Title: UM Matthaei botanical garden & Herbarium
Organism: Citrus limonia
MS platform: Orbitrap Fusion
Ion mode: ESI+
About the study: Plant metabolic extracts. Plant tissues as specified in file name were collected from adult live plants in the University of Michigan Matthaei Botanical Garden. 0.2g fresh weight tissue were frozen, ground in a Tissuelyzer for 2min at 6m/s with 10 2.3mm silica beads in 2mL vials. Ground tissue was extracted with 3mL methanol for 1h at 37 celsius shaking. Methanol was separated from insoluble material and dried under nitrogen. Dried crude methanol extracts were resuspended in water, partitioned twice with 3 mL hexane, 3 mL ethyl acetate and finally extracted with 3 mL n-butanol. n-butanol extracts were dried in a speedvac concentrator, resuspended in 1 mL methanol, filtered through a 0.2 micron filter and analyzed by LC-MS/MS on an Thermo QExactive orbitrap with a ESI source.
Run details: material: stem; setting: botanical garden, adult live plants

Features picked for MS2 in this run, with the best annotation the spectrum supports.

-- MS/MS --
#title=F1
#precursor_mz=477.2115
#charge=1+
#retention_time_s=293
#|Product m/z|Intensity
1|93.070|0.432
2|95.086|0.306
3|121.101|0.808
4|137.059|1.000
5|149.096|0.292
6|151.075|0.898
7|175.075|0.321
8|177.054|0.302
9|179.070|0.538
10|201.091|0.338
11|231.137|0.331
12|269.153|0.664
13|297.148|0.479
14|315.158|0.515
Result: Ion formula C25H33O9+; adduct and structure open.
Peaks:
  93.070 C7H9+
  95.086 C7H11+
  121.101 C9H13+
  137.059 C8H9O2+
  149.096 C10H13O+
  151.075 C9H11O2+
  175.075 C11H11O2+
  177.054 C10H9O3+
  179.070 C10H11O3+
  201.091 C13H13O2+
  231.137 C15H19O2+
  297.148 C19H21O3+ loss of C6H12O6

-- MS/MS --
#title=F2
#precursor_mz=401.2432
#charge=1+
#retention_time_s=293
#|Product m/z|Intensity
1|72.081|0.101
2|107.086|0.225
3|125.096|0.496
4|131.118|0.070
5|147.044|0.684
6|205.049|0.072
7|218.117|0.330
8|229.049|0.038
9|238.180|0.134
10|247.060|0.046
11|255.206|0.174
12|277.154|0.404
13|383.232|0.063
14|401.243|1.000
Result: Ion formula C23H33N2O4+; adduct and structure open.
Peaks:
  72.081 C4H10N+
  107.086 C8H11+
  125.096 C8H13O+
  131.118 C6H15N2O+
  147.044 C9H7O2+
  205.049 C11H9O4+ loss of C12H24N2
  218.117 C13H16NO2+ loss of C10H17NO2
  229.049 C13H9O4+ loss of C10H24N2
  238.180 C14H24NO2+ loss of C9H9NO2
  255.206 C14H27N2O2+ loss of C9H6O2
  277.154 C15H21N2O3+ loss of C8H12O
  383.232 C23H31N2O3+ loss of H2O
  401.243 C23H33N2O4+ precursor

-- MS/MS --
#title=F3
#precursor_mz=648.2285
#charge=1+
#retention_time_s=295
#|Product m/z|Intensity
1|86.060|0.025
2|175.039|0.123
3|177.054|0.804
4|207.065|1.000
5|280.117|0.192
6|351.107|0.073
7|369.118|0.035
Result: Likely formula C31H37NO14 ([M+H]+, ion C31H38NO14+).
Peaks:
  175.039 C10H7O3+
  177.054 C10H9O3+
  207.065 C11H11O4+
  280.117 C14H18NO5+
  351.107 C17H19O8+
Structure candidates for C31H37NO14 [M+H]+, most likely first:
  COc1cc(C=CC(=O)NCCCC(=O)O)ccc1OC1OC(COC(=O)C=Cc2cc(OC)c(O)c(OC)c2)C(O)C(O)C1O (in silico) (0.10)
  something else (0.90)

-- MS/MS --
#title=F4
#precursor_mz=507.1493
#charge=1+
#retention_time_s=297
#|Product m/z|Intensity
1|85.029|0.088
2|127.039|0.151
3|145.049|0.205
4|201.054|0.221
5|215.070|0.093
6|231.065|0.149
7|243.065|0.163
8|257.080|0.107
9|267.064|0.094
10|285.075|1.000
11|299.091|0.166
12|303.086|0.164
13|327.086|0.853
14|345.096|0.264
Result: Ion formula C24H27O12+; adduct and structure open.
Peaks:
  85.029 C4H5O2+
  127.039 C6H7O3+
  145.049 C6H9O4+
  201.054 C12H9O3+
  215.070 C13H11O3+
  231.065 C13H11O4+
  243.065 C14H11O4+
  257.080 C15H13O4+
  285.075 C16H13O5+
  299.091 C17H15O5+
  303.086 C16H15O6+
  327.086 C18H15O6+ loss of C6H12O6
  345.096 C18H17O7+ loss of C6H10O5

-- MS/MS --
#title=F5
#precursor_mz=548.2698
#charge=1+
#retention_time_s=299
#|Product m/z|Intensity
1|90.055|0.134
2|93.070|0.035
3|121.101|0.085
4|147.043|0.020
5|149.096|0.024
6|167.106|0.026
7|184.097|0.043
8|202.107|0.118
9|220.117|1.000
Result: Ion formula C25H42NO12+; adduct and structure open.
Peaks:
  90.055 C3H8NO2+
  121.101 C9H13+
  184.097 C9H14NO3+
  202.107 C9H16NO4+
  220.117 C9H18NO5+

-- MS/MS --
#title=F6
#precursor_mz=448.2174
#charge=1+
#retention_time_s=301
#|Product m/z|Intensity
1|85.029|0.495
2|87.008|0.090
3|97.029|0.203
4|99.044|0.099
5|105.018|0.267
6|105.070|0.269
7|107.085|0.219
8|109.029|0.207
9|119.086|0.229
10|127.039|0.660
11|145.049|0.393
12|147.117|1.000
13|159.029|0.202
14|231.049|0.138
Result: Likely formula C20H30O10 ([M+NH4]+, ion C20H34NO10+).
Peaks:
  85.029 C4H5O2+
  87.008 C3H3O3+
  97.029 C5H5O2+
  99.044 C5H7O2+
  105.018 C3H5O4+
  105.070 C8H9+
  107.085 C8H11+
  109.029 C6H5O2+
  119.086 C9H11+
  127.039 C6H7O3+
  145.049 C6H9O4+
  147.117 C11H15+
  159.029 C6H7O5+

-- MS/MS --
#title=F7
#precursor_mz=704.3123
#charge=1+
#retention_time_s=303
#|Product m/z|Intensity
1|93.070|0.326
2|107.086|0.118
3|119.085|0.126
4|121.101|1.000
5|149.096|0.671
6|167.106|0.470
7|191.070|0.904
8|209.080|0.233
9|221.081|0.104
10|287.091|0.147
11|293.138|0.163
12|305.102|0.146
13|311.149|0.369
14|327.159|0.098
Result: Likely formula C32H46O16 ([M+NH4]+, ion C32H50NO16+).
Peaks:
  93.070 C7H9+
  107.086 C8H11+
  119.085 C9H11+
  121.101 C9H13+
  149.096 C10H13O+
  167.106 C10H15O2+
  191.070 C11H11O3+
  209.080 C11H13O4+
  221.081 C12H13O4+
  293.138 C16H21O5+
  305.102 C16H17O6+
  311.149 C16H23O6+
  327.159 C20H23O4+

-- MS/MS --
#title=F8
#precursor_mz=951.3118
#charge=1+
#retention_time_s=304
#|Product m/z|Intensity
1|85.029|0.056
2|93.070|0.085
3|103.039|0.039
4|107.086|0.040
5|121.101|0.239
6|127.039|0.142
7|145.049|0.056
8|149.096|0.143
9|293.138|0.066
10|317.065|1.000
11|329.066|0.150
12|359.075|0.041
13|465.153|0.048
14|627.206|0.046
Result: Ion formula C44H55O23+; adduct and structure open.
Peaks:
  85.029 C4H5O2+
  93.070 C7H9+
  121.101 C9H13+
  127.039 C6H7O3+
  145.049 C6H9O4+
  149.096 C10H13O+
  293.138 C16H21O5+
  317.065 C16H13O7+
  329.066 C17H13O7+
  627.206 C32H35O13+

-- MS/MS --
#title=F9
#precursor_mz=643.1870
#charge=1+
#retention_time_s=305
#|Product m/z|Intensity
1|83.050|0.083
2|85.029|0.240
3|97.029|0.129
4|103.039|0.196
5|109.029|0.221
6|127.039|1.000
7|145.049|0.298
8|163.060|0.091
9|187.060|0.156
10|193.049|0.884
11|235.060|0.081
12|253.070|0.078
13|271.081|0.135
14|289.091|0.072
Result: Likely formula C28H34O17 ([M+H]+, ion C28H35O17+).
Peaks:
  83.050 C5H7O+
  85.029 C4H5O2+
  97.029 C5H5O2+
  103.039 C4H7O3+
  109.029 C6H5O2+
  127.039 C6H7O3+
  145.049 C6H9O4+
  163.060 C6H11O5+
  187.060 C8H11O5+
  193.049 C10H9O4+
  235.060 C12H11O5+
  253.070 C12H13O6+
  271.081 C12H15O7+
  289.091 C12H17O8+

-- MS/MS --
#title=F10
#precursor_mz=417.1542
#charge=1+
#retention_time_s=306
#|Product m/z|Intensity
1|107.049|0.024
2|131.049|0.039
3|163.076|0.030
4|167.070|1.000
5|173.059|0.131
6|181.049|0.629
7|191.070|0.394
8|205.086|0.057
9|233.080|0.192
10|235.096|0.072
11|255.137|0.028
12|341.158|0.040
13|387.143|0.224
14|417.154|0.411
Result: Ion formula C22H25O8+; adduct and structure open. Class: Furanoid lignans.
Peaks:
  167.070 C9H11O3+
  173.059 C11H9O2+
  181.049 C9H9O4+
  191.070 C11H11O3+
  205.086 C12H13O3+
  233.080 C13H13O4+ loss of C9H12O4
  235.096 C13H15O4+ loss of C9H10O4
  417.154 C22H25O8+ precursor

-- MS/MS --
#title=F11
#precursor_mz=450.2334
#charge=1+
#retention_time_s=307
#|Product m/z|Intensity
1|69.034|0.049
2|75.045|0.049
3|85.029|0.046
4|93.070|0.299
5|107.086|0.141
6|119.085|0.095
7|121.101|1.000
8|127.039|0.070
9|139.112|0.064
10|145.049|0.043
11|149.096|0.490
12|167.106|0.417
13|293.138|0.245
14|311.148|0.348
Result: Likely formula C20H32O10 ([M+NH4]+, ion C20H36NO10+).
Peaks:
  69.034 C4H5O+
  75.045 C3H7O2+
  85.029 C4H5O2+
  93.070 C7H9+
  107.086 C8H11+
  119.085 C9H11+
  121.101 C9H13+
  127.039 C6H7O3+
  139.112 C9H15O+
  145.049 C6H9O4+
  149.096 C10H13O+
  167.106 C10H15O2+
Structure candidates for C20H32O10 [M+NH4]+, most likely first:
  C=CC(C)(O)CCC=C(C)C(=O)OCC1OC(OC(C)(C)C(=O)O)C(O)C(O)C1O (0.21)
  something else (0.79)

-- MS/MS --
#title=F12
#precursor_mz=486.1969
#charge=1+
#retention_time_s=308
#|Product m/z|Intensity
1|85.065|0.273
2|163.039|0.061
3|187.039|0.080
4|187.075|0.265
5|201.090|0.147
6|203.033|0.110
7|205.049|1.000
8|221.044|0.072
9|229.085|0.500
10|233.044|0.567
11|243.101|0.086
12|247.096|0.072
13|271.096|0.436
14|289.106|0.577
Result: Likely formula C22H28O11 ([M+NH4]+, ion C22H32NO11+).
Peaks:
  85.065 C5H9O+
  163.039 C9H7O3+
  187.039 C11H7O3+
  187.075 C12H11O2+
  201.090 C13H13O2+
  203.033 C11H7O4+
  205.049 C11H9O4+
  221.044 C11H9O5+
  229.085 C14H13O3+
  233.044 C12H9O5+
  243.101 C15H15O3+
  247.096 C14H15O4+
  289.106 C16H17O5+ loss of C6H15NO6

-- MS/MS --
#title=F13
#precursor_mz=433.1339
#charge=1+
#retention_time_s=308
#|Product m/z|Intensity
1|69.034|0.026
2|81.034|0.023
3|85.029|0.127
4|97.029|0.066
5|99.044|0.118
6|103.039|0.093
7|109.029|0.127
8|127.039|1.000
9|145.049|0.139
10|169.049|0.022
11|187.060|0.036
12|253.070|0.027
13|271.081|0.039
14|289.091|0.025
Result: Ion formula C18H25O12+; adduct and structure open. Class: Saccharolipids. Possibly formed in the source.
Peaks:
  85.029 C4H5O2+
  97.029 C5H5O2+
  99.044 C5H7O2+
  103.039 C4H7O3+
  109.029 C6H5O2+
  127.039 C6H7O3+
  145.049 C6H9O4+

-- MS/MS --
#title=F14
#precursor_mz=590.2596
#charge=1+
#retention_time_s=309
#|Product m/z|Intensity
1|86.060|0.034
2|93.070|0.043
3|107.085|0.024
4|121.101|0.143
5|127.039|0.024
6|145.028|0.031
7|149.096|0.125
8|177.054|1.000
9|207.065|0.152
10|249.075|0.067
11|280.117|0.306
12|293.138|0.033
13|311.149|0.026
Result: Ion formula C30H40NO11+; adduct and structure open.
Peaks:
  93.070 C7H9+
  121.101 C9H13+
  149.096 C10H13O+
  177.054 C10H9O3+
  207.065 C11H11O4+
  249.075 C13H13O5+
  280.117 C14H18NO5+

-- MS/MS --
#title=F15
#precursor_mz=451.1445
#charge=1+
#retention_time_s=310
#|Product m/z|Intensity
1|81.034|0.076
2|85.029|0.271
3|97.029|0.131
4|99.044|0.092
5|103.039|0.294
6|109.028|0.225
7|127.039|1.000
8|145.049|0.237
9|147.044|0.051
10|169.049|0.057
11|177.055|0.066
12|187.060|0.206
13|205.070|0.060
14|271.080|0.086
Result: Ion formula C18H27O13+; adduct and structure open.
Peaks:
  81.034 C5H5O+
  85.029 C4H5O2+
  97.029 C5H5O2+
  99.044 C5H7O2+
  103.039 C4H7O3+
  109.028 C6H5O2+
  127.039 C6H7O3+
  145.049 C6H9O4+
  147.044 C9H7O2+
  169.049 C8H9O4+
  177.055 C10H9O3+
  187.060 C8H11O5+
  205.070 C8H13O6+

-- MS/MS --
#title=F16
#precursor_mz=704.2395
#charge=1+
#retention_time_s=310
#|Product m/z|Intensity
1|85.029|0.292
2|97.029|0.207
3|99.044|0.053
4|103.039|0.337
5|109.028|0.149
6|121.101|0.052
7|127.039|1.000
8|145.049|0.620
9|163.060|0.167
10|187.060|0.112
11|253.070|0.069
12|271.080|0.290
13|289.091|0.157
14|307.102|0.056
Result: Likely formula C30H38O18 ([M+NH4]+, ion C30H42NO18+).
Peaks:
  85.029 C4H5O2+
  97.029 C5H5O2+
  99.044 C5H7O2+
  103.039 C4H7O3+
  109.028 C6H5O2+
  121.101 C9H13+
  127.039 C6H7O3+
  145.049 C6H9O4+
  163.060 C6H11O5+
  187.060 C8H11O5+
  289.091 C12H17O8+
  307.102 C12H19O9+

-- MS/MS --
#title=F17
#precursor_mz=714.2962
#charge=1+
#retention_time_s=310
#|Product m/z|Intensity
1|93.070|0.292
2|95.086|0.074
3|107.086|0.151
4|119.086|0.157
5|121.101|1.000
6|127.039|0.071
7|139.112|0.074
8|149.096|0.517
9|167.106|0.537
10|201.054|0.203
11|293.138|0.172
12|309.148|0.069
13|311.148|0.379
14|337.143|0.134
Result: Likely formula C33H44O16 ([M+NH4]+, ion C33H48NO16+).
Peaks:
  93.070 C7H9+
  95.086 C7H11+
  107.086 C8H11+
  119.086 C9H11+
  121.101 C9H13+
  127.039 C6H7O3+
  139.112 C9H15O+
  149.096 C10H13O+
  167.106 C10H15O2+
  201.054 C12H9O3+
  309.148 C20H21O3+
  311.148 C16H23O6+
  337.143 C21H21O4+

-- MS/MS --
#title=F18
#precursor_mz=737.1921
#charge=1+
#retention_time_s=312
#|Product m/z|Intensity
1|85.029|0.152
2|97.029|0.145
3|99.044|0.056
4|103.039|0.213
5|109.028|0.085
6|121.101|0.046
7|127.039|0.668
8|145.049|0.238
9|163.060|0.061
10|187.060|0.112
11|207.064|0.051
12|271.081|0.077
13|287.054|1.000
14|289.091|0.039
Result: Ion formula C33H37O19+; adduct and structure open.
Peaks:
  85.029 C4H5O2+
  97.029 C5H5O2+
  99.044 C5H7O2+
  103.039 C4H7O3+
  109.028 C6H5O2+
  121.101 C9H13+
  127.039 C6H7O3+
  145.049 C6H9O4+
  163.060 C6H11O5+
  187.060 C8H11O5+
  207.064 C11H11O4+
  271.081 C12H15O7+
  287.054 C15H11O6+

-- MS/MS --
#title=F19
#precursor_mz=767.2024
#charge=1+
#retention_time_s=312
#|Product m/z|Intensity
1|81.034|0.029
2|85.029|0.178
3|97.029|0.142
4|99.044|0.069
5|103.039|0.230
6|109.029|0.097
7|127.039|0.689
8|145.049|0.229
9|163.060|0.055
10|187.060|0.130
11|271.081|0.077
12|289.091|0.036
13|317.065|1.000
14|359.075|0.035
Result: Ion formula C34H39O20+; adduct and structure open.
Peaks:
  85.029 C4H5O2+
  97.029 C5H5O2+
  99.044 C5H7O2+
  103.039 C4H7O3+
  109.029 C6H5O2+
  127.039 C6H7O3+
  145.049 C6H9O4+
  163.060 C6H11O5+
  187.060 C8H11O5+
  271.081 C12H15O7+
  317.065 C16H13O7+

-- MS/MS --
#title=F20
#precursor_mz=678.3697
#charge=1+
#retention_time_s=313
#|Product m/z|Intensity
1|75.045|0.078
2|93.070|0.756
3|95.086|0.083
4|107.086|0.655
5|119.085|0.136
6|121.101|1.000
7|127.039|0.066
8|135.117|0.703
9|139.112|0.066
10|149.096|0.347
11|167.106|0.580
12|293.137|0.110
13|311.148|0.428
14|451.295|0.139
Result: Likely formula C32H52O14 ([M+NH4]+, ion C32H56NO14+).
Peaks:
  75.045 C3H7O2+
  93.070 C7H9+
  95.086 C7H11+
  107.086 C8H11+
  119.085 C9H11+
  121.101 C9H13+
  127.039 C6H7O3+
  135.117 C10H15+
  139.112 C9H15O+
  149.096 C10H13O+
  167.106 C10H15O2+
  311.148 C16H23O6+

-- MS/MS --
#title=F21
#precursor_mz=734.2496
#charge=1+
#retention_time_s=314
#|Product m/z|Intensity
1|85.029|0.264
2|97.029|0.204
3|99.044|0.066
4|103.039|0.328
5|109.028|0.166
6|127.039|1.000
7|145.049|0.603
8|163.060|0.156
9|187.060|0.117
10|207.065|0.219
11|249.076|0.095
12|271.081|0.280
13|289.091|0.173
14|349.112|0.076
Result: Likely formula C31H40O19 ([M+NH4]+, ion C31H44NO19+).
Peaks:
  85.029 C4H5O2+
  97.029 C5H5O2+
  99.044 C5H7O2+
  103.039 C4H7O3+
  109.028 C6H5O2+
  127.039 C6H7O3+
  145.049 C6H9O4+
  163.060 C6H11O5+
  187.060 C8H11O5+
  207.065 C11H11O4+
  249.076 C13H13O5+
  271.081 C12H15O7+
  289.091 C12H17O8+

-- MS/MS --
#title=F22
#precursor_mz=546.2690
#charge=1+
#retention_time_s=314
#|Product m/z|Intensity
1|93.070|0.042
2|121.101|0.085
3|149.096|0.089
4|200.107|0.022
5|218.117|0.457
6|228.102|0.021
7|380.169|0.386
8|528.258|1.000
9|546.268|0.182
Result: Likely formula C29H39NO9 ([M+H]+, ion C29H40NO9+).
Peaks:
  93.070 C7H9+
  121.101 C9H13+
  149.096 C10H13O+
  218.117 C13H16NO2+
  380.169 C19H26NO7+ loss of C10H14O2
  528.258 C29H38NO8+ loss of H2O
  546.268 C29H40NO9+ precursor

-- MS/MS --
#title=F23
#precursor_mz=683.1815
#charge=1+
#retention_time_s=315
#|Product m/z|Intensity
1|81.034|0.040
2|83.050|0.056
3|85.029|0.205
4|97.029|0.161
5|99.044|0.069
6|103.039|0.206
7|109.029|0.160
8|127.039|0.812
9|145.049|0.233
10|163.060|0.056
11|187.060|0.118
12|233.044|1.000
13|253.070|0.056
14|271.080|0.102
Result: Ion formula C30H35O18+; adduct and structure open.
Peaks:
  81.034 C5H5O+
  83.050 C5H7O+
  85.029 C4H5O2+
  97.029 C5H5O2+
  99.044 C5H7O2+
  103.039 C4H7O3+
  109.029 C6H5O2+
  127.039 C6H7O3+
  145.049 C6H9O4+
  163.060 C6H11O5+
  187.060 C8H11O5+
  233.044 C12H9O5+

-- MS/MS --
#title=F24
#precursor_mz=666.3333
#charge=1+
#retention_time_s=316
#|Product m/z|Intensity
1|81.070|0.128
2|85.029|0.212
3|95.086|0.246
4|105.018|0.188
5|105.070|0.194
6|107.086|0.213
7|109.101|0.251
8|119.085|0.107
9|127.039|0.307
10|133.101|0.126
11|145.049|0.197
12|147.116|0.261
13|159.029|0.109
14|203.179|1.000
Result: Likely formula C30H48O15 ([M+NH4]+, ion C30H52NO15+).
Peaks:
  81.070 C6H9+
  85.029 C4H5O2+
  95.086 C7H11+
  105.018 C3H5O4+
  105.070 C8H9+
  107.086 C8H11+
  109.101 C8H13+
  119.085 C9H11+
  127.039 C6H7O3+
  133.101 C10H13+
  145.049 C6H9O4+
  147.116 C11H15+
  159.029 C6H7O5+
  203.179 C15H23+

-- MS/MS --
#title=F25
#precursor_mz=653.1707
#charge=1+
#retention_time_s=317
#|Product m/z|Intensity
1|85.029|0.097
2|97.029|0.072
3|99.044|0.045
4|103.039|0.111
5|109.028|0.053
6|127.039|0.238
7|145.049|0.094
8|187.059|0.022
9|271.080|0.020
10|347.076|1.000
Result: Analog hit: Spinacetin 3-gentiobioside | COc1cc(-c2oc3cc(O)c(OC)c(O)c3c(=O)c2OC2OC(COC3OC(CO)C(O)C(O)C3O)C(O)C(O)C2O)ccc1O | [M+H]+ | delta -18.0106 | -H2O. That gives C29H33O17+. Probably water lost: an anhydro form, or an in-source dehydration ion of the same compound; the site is not known. The formula is firmer than the structure.
Peaks:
  85.029 C4H5O2+
  97.029 C5H5O2+
  109.028 C6H5O2+
  127.039 C6H7O3+
  145.049 C6H9O4+
  347.076 C17H15O8+

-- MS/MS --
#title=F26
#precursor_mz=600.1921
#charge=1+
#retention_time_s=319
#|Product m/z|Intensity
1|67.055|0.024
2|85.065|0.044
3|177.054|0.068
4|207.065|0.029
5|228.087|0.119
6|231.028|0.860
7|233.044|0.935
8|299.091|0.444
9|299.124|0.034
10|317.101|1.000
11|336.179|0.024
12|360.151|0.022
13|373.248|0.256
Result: Likely formula C26H30O15 ([M+NH4]+, ion C26H34NO15+). Class: Coumarins and derivatives.
Peaks:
  85.065 C5H9O+
  177.054 C10H9O3+
  228.087 C10H14NO5+
  231.028 C12H7O5+
  233.044 C12H9O5+
  299.091 C17H15O5+
  317.101 C17H17O6+

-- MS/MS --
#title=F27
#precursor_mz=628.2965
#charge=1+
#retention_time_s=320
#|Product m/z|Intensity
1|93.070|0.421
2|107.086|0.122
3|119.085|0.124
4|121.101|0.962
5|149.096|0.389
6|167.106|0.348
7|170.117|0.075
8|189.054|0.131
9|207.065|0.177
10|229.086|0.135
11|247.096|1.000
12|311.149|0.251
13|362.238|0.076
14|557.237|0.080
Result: Likely formula C30H42O13 ([M+NH4]+, ion C30H46NO13+).
Peaks:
  93.070 C7H9+
  107.086 C8H11+
  119.085 C9H11+
  121.101 C9H13+
  149.096 C10H13O+
  167.106 C10H15O2+
  170.117 C9H16NO2+
  189.054 C11H9O3+
  207.065 C11H11O4+
  229.086 C14H13O3+
  247.096 C14H15O4+
  311.149 C16H23O6+

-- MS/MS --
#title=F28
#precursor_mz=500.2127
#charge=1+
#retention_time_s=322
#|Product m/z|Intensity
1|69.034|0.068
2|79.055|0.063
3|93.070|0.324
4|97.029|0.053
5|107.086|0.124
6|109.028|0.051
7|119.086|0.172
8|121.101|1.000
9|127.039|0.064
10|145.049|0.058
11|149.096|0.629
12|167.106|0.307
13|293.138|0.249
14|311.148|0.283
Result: Likely formula C23H30O11 ([M+NH4]+, ion C23H34NO11+). Class: Saccharolipids.
Peaks:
  69.034 C4H5O+
  79.055 C6H7+
  93.070 C7H9+
  97.029 C5H5O2+
  107.086 C8H11+
  109.028 C6H5O2+
  119.086 C9H11+
  121.101 C9H13+
  127.039 C6H7O3+
  145.049 C6H9O4+
  149.096 C10H13O+
  167.106 C10H15O2+

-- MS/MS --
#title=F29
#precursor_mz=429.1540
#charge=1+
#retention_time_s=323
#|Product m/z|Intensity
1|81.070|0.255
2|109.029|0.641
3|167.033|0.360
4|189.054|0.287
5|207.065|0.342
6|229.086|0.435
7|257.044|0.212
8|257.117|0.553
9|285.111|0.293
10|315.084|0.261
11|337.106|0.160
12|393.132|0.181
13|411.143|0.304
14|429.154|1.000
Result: Ion formula C23H25O8+; adduct and structure open.
Peaks:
  81.070 C6H9+
  109.029 C6H5O2+
  167.033 C8H7O4+
  189.054 C11H9O3+
  207.065 C11H11O4+
  229.086 C14H13O3+
  257.044 C14H9O5+ loss of C9H16O3
  257.117 C16H17O3+ loss of C7H8O5
  429.154 C23H25O8+ precursor

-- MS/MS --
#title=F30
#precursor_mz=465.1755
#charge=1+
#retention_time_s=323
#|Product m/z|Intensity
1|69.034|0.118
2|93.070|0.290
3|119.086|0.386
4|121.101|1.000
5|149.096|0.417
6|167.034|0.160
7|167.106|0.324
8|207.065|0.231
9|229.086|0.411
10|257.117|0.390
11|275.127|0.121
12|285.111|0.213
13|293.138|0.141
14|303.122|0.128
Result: Ion formula C23H29O10+; adduct and structure open.
Peaks:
  69.034 C4H5O+
  93.070 C7H9+
  119.086 C9H11+
  121.101 C9H13+
  149.096 C10H13O+
  167.034 C8H7O4+
  167.106 C10H15O2+
  207.065 C11H11O4+
  229.086 C14H13O3+
  257.117 C16H17O3+
  275.127 C16H19O4+ loss of C7H10O6

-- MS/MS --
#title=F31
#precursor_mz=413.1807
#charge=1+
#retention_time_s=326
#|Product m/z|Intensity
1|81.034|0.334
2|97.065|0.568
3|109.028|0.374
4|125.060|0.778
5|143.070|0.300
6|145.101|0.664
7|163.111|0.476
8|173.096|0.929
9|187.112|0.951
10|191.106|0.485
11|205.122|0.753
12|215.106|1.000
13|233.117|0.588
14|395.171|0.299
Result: Ion formula C20H29O9+; adduct and structure open.
Peaks:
  81.034 C5H5O+
  97.065 C6H9O+
  109.028 C6H5O2+
  125.060 C7H9O2+
  143.070 C7H11O3+
  145.101 C11H13+
  163.111 C11H15O+
  173.096 C12H13O+
  187.112 C13H15O+
  191.106 C12H15O2+
  205.122 C13H17O2+
  215.106 C14H15O2+ loss of C6H14O7
  233.117 C14H17O3+ loss of C6H12O6
  395.171 C20H27O8+ loss of H2O

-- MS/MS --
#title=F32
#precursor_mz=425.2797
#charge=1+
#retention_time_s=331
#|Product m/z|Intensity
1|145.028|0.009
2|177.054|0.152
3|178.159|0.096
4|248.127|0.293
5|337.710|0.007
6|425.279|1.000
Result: Ion formula C26H37N2O3+; adduct and structure open.
Peaks:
  177.054 C10H9O3+
  178.159 C12H20N+
  248.127 C14H18NO3+ loss of C12H19N
  425.279 C26H37N2O3+ precursor

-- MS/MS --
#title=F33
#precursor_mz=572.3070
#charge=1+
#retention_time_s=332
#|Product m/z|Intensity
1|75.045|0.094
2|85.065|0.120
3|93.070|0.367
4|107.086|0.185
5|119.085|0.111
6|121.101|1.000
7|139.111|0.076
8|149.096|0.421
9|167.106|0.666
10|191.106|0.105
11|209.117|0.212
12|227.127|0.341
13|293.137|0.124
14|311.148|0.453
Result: Likely formula C28H42O11 ([M+NH4]+, ion C28H46NO11+).
Peaks:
  75.045 C3H7O2+
  85.065 C5H9O+
  93.070 C7H9+
  107.086 C8H11+
  119.085 C9H11+
  121.101 C9H13+
  139.111 C9H15O+
  149.096 C10H13O+
  167.106 C10H15O2+
  191.106 C12H15O2+
  209.117 C12H17O3+
  227.127 C12H19O4+
